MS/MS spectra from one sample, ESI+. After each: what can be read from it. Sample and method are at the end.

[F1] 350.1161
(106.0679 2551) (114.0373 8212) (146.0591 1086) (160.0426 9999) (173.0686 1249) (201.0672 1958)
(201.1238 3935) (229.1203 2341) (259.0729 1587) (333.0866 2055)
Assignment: Assigned ions: 160.0426 C6H10NO2S+, 146.0591 C9H8NO+, 114.0373 C5H8NS+, 106.0679 C4H12NS+. Likely formula C16H19N3O4S ([M+H]+, ion C16H20N3O4S+). Estimated probability 0.94. It comes off at 4.4 min.
Possible structures for C16H19N3O4S [M+H]+ (probability): Ampicillin, CC1(C)SC2C(NC(=O)C(N)c3ccccc3)C(=O)N2C1C(=O)O: 45%; CC1(C)SC(C2NC(=O)C(c3ccccc3)NC2=O)NC1C(=O)O: 6%; CC1(C(=O)O)CSC2C(NC(=O)C(N)c3ccccc3)C(=O)N2C1: 5%; CC1(C)SC(=O)C(NC(=O)C(N)c2ccccc2)=CNC1C(=O)O: 3%; other: 41%

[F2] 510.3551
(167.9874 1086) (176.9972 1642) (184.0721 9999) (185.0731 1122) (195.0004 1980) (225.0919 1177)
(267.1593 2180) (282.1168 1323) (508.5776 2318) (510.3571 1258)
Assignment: lysophosphatidylcholine; LPC 17:0; C25H52NO7P; [M+H]+. It comes off at 7.0 min.

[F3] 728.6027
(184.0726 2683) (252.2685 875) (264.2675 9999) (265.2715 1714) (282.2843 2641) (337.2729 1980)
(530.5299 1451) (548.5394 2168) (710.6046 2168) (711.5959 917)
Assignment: Fragments: 548.5394 C36H70NO2+, 337.2729 C21H37O3+, 264.2675 C18H34N+. Fragments are those of a hexosylceramide. Mass fits HexCer 18:1;O2/18:0, C42H81NO8, as [M+H]+. It comes off at 12.1 min.

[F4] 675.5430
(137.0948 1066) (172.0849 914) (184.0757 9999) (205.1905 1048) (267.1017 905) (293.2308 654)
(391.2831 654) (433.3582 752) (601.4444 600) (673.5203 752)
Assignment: Likely formula C37H75N2O6P ([M+H]+, ion C37H76N2O6P+). Estimated probability 0.98. It comes off at 12.5 min.

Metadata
Sample origin: Homo sapiens
Instrument: maXis
Sample metadata: extract: ethyl acetate and methanol; material: sputum; method: Bruker maXis Impact II, C18 reversed-phase LC-MS/MS; clinical group: cystic fibrosis
Project: Longitudinal CF Sputum Samples
